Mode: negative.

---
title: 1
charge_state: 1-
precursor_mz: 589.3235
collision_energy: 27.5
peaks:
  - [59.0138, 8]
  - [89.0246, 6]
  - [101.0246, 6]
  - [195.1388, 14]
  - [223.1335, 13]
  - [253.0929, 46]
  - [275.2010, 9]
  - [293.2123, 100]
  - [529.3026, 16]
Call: Fragments: 529.3026 C27H45O10-, 293.2123 C18H29O3-, 275.2010 C18H27O2-, 253.0929 C9H17O8-, 223.1335 C13H19O3-, 195.1388 C12H19O2-. Ion formula C29H49O12-; adduct and structure open. Likely class: Fatty Acyls. Estimated probability 0.97.

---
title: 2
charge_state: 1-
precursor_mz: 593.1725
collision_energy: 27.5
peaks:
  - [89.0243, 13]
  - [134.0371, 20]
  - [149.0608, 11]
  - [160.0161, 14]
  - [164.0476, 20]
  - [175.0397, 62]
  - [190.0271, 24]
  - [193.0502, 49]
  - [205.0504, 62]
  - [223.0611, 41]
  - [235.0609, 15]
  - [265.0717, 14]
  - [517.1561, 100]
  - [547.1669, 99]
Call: Fragments: 547.1669 C23H31O15-, 517.1561 C22H29O14-, 223.0611 C11H11O5-, 205.0504 C11H9O4-, 193.0502 C10H9O4-, 175.0397 C10H7O3-. Ion formula C24H33O17-; adduct and structure open. Estimated probability 1.00.

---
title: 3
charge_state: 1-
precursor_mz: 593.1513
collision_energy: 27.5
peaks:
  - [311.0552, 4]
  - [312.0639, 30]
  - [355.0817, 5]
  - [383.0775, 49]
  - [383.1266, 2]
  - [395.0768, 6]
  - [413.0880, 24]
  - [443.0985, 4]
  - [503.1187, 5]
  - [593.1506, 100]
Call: Main product ions: 503.1187 C24H23O12-, 413.0880 C21H17O9-, 395.0768 C21H15O8-, 383.0775 C20H15O8-, 355.0817 C19H15O7-, 311.0552 C17H11O6-. Likely formula C27H30O15 ([M-H]-, ion C27H29O15-). Estimated probability 0.93.

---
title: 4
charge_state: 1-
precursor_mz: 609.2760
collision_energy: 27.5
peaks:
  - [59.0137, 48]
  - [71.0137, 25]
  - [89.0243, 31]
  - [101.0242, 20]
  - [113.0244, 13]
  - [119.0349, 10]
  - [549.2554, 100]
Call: Peaks explained: 549.2554 C25H41O13-, 113.0244 C5H5O3-, 101.0242 C4H5O3-, 89.0243 C3H5O3-, 71.0137 C3H3O2-, 59.0137 C2H3O2-. Ion formula C27H45O15-; adduct and structure open. Estimated probability 0.99.

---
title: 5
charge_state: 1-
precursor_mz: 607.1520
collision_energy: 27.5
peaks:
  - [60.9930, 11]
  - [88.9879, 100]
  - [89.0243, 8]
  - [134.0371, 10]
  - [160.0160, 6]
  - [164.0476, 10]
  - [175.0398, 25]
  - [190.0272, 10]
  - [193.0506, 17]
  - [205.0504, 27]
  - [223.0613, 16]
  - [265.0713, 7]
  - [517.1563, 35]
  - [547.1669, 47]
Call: Fragments: 517.1563 C22H29O14-, 88.9879 C2HO4-. Best formula C24H32O18 as [M-H]-; not identified further.

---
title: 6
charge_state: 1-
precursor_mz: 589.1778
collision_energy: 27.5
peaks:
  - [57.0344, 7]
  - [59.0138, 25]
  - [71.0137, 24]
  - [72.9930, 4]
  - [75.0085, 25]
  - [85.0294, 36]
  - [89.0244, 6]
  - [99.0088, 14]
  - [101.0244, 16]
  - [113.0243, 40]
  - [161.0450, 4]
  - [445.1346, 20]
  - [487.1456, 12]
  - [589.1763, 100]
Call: Fragment formulas: 113.0243 C5H5O3-, 85.0294 C4H5O2-, 75.0085 C2H3O3-, 59.0138 C2H3O2-. Tentative composition C25H33O16-. Estimated probability 0.75.

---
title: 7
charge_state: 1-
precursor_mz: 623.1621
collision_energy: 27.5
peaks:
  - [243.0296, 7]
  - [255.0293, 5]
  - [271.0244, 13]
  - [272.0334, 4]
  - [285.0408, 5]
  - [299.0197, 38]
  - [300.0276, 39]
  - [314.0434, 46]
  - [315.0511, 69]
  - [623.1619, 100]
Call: Fragment formulas: 315.0511 C16H11O7-, 285.0408 C15H9O6-, 243.0296 C13H7O5-. Putatively isorhamnetin-3-O-rutinoside (C28H32O16, [M-H]-): COc1cc(-c2oc3cc(O)cc(O)c3c(=O)c2OC2OC(COC3OC(C)C(O)C(O)C3O)C(O)C(O)C2O)ccc1O The spectrum does not separate it from COc1cc(-c2oc3cc(O)cc(O)c3c(=O)c2OCC2OC(OC3OC(C)C(O)C(O)C3O)C(O)C(O)C2O)ccc1O. (Phenylpropanoids and polyketides > Flavonoids).

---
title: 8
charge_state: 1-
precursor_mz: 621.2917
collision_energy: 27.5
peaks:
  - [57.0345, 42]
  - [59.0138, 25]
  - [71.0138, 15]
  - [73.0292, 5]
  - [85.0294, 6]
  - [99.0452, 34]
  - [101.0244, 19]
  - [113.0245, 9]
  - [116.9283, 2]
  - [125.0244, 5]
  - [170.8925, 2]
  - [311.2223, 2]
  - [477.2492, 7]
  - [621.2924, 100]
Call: Main product ions: 99.0452 C5H7O2-, 59.0138 C2H3O2-, 57.0345 C3H5O-. Likely formula C32H46O12 ([M-H]-, ion C32H45O12-). Estimated probability 0.99.

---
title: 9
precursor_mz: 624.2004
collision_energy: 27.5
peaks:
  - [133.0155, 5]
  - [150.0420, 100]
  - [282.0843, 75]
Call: No annotation.

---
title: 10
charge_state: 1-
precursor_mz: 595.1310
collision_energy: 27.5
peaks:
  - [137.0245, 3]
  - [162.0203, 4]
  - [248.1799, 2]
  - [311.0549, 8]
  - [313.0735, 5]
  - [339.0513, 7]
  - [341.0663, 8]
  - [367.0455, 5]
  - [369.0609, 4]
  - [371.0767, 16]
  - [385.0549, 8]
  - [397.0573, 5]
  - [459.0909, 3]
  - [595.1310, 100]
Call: Likely formula C26H28O16 ([M-H]-, ion C26H27O16-). Estimated probability 0.97.

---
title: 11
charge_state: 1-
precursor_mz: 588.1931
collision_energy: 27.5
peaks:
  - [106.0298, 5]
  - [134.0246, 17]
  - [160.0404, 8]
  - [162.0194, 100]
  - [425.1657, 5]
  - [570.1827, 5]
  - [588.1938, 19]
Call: Best formula C25H35NO15 as [M-H]-; not identified further.

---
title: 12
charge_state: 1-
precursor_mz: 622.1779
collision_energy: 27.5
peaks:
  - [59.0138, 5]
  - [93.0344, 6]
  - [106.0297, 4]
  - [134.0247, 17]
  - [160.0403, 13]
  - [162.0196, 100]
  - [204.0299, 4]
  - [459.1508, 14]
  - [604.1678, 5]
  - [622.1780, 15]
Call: Peaks explained: 459.1508 C20H27O12-, 160.0403 C9H6NO2-, 134.0247 C7H4NO2-. Formula only (level 4): C28H33NO15, [M-H]-.

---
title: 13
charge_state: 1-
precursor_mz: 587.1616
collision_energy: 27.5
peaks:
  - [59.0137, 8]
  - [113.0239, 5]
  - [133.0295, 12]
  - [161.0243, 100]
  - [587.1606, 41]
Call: Assigned ions: 161.0243 C9H5O3-, 133.0295 C8H5O2-, 59.0137 C2H3O2-. Tentative composition C25H31O16-. Estimated probability 0.51.

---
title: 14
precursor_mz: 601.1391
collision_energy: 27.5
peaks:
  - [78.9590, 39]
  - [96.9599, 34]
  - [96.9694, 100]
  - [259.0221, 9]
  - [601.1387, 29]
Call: No annotation.

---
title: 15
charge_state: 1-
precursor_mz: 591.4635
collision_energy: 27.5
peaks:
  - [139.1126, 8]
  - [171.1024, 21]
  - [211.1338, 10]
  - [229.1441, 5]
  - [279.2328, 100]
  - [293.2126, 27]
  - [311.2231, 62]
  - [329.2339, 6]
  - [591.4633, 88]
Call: Fragments: 311.2231 C18H31O4-, 293.2126 C18H29O3-, 279.2328 C18H31O2-, 171.1024 C9H15O3-. Ion formula C36H63O6-; adduct and structure open. Estimated probability 1.00.

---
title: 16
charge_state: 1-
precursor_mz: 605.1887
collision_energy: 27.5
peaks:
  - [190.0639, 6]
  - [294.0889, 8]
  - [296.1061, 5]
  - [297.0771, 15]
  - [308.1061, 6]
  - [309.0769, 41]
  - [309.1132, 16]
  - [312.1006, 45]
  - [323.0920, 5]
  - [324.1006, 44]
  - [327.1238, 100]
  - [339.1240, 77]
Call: Peaks explained: 339.1240 C20H19O5-, 327.1238 C19H19O5-. Likely formula C29H34O14 ([M-H]-, ion C29H33O14-). Estimated probability 0.97.

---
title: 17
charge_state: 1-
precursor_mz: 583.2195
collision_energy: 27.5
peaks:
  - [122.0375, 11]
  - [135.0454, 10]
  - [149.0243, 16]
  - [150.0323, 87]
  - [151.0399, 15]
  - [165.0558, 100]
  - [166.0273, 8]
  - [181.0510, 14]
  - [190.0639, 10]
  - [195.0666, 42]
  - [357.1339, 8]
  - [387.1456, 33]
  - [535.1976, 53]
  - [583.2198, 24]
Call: Fragment formulas: 535.1976 C30H31O9-, 165.0558 C9H9O3-. Ion formula C31H35O11-; adduct and structure open. Likely class: Furanoid lignans. Estimated probability 0.99.

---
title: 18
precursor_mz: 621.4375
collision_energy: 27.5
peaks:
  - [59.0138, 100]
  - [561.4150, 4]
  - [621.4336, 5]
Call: Unassigned.

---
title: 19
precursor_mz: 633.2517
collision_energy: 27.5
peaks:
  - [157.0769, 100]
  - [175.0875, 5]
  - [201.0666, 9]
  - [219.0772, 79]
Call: No confident match or formula.

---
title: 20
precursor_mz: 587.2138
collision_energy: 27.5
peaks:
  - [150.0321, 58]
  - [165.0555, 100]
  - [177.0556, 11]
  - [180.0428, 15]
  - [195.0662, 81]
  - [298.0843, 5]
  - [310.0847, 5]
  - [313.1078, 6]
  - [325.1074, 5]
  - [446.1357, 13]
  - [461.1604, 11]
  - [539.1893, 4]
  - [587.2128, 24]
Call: No annotation.

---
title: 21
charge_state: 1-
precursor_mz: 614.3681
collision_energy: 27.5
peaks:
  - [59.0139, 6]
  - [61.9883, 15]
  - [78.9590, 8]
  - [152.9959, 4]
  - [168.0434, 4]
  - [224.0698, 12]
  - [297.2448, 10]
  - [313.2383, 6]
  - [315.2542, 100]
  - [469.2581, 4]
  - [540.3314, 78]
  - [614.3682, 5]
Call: Fragment formulas: 540.3314 C25H51NO9P-, 315.2542 C18H35O4-, 224.0698 C7H15NO5P-. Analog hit: LPC 18:0 | [M+CH3COO]- | delta +31.9898 | +O2. So [M+CH3COO]- of C26H54NO9P. Most simply two more oxygens, position undetermined. The scaffold is a hypothesis. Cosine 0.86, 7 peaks.

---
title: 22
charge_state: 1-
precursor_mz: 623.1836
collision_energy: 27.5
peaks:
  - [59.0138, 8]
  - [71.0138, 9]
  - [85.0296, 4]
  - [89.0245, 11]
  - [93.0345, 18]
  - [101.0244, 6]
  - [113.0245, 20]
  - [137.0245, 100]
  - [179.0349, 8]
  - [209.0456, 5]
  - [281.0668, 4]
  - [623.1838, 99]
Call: Fragments: 137.0245 C7H5O3-, 113.0245 C5H5O3-, 93.0345 C6H5O-, 89.0245 C3H5O3-, 71.0138 C3H3O2-, 59.0138 C2H3O2-. Likely formula C25H36O18 ([M-H]-, ion C25H35O18-). Estimated probability 0.91.

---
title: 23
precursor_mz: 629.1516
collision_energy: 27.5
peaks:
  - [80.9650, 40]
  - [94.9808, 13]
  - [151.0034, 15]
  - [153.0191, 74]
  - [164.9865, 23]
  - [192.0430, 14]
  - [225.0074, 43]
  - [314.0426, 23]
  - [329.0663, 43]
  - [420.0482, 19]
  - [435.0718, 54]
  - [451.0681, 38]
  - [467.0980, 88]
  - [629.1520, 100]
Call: No confident match or formula.

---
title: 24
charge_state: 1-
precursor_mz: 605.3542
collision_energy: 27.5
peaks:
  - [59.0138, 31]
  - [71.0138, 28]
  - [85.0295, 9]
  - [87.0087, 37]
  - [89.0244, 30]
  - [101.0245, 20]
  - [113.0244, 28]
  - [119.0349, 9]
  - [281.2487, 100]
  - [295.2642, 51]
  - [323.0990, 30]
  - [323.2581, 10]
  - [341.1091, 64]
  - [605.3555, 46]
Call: Peaks explained: 341.1091 C12H21O11-, 281.2487 C18H33O2-. Ion formula C30H53O12-; adduct and structure open. Estimated probability 0.99.

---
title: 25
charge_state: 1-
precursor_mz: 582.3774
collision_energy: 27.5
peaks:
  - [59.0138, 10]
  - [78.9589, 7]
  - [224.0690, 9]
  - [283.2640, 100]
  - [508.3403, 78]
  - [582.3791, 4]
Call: Neutral losses: C3H6O2 (methyl acetate or propionic acid) to 508.3403. Marker ions: 283.2640 fatty acyl carboxylate 18:0. C26H54NO7P, seen as [M+CH3COO]-: LPC 18:0. (lysophosphatidylcholine).

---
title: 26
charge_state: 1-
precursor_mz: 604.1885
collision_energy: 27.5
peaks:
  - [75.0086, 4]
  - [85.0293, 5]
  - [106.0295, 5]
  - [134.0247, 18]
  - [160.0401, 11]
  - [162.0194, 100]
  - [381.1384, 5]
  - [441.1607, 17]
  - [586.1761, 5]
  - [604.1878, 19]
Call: Peaks explained: 441.1607 C17H29O13-, 134.0247 C7H4NO2-. C25H34NO16- fits the precursor and fragments; [M-H]- of C25H35NO16. Structure not assigned.

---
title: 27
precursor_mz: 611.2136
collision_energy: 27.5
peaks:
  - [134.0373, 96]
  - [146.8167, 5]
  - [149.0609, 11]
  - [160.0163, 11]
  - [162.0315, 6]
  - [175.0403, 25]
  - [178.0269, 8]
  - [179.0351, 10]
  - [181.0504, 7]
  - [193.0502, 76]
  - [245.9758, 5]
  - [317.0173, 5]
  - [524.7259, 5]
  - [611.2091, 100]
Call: No confident match or formula.

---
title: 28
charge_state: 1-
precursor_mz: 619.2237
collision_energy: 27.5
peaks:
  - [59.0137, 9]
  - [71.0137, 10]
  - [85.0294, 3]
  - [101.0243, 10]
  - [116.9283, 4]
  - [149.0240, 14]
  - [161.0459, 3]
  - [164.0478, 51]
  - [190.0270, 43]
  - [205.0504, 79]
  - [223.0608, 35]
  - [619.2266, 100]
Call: Main product ions: 223.0608 C11H11O5-, 205.0504 C11H9O4-, 149.0240 C8H5O3-. Tentative composition C27H39O16-. Estimated probability 0.80.

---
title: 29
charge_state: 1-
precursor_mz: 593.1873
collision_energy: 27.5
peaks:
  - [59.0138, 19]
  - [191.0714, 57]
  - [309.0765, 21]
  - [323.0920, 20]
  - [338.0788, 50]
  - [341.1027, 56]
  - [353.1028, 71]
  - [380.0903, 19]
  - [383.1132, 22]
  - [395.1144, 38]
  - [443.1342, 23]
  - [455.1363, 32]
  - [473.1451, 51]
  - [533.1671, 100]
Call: Assigned ions: 533.1671 C26H29O12-, 353.1028 C20H17O6-, 341.1027 C19H17O6-, 191.0714 C11H11O3-. Ion formula C28H33O14-; adduct and structure open. Estimated probability 0.99.

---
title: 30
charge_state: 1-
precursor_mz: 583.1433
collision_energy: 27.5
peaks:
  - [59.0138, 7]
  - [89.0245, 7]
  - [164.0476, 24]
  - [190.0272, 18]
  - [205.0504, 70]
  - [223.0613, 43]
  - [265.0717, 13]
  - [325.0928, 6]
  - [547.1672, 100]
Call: Peaks explained: 547.1672 C23H31O15-, 205.0504 C11H9O4-. Level 3: C23H32O15 | [M+Cl]- | Sibiricose A6 or isomer | C(=O)(C=Cc1cc(OC)c(O)c(OC)c1)OC1C(O)C(CO)OC1(CO)OC1OC(CO)C(O)C(O)C1O. Belongs to Phenylpropanoids and polyketides > Cinnamic acids and derivatives.

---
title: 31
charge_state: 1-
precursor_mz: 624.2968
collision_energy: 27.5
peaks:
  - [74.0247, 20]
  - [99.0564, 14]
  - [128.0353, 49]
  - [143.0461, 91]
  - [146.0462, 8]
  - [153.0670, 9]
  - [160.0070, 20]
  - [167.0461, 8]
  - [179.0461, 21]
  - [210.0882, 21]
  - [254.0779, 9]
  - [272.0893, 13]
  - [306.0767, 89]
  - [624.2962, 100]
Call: Peaks explained: 143.0461 C5H7N2O3-, 128.0353 C5H6NO3-. Likely formula C30H47N3O9S ([M-H]-, ion C30H46N3O9S-). Likely class: Carboxylic acids and derivatives. Estimated probability 1.00.
Chance of each structure for C30H47N3O9S [M-H]-: LTC4, CCCCCC=CCC=CC=CC=CC(SCC(NC(=O)CCC(N)C(=O)O)C(=O)NCC(=O)O)C(O)CCCC(=O)O, p=20%; CCCCCC=CCC=CCC=CC(CC(=O)CCCC(=O)O)SCC(NC(=O)CCC(N)C(=O)O)C(=O)NCC(=O)O, p=8%; 14,15-LTC4 (LMFA03020031), CCCCCC(O)C(C=CC=CC=CCC=CCCCC(=O)O)SCC(NC(=O)CCC(N)C(=O)O)C(=O)NCC(=O)O, p=8%; something else, p=64%

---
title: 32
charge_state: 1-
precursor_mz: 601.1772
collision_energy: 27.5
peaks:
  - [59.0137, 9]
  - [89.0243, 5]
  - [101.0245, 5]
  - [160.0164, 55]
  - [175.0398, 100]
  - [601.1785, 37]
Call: Main product ions: 175.0398 C10H7O3-, 101.0245 C4H5O3-, 89.0243 C3H5O3-, 59.0137 C2H3O2-. Likely formula C26H34O16 ([M-H]-, ion C26H33O16-). Likely class: Cinnamic acids and derivatives. Estimated probability 0.99.

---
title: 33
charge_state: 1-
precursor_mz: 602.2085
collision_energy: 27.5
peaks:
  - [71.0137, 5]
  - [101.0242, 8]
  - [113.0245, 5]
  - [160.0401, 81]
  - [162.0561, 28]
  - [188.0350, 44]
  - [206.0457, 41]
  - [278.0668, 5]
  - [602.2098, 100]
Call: Assigned ions: 206.0457 C10H8NO4-, 188.0350 C10H6NO3-, 160.0401 C9H6NO2-. Precursor ion composition C26H36NO15-; no structure assigned.

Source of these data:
Study organism: Oryza sativa
MS platform: Q Exactive
Project: Reference metabolome of Oryza sativa, several tissues, redundant spectra removed
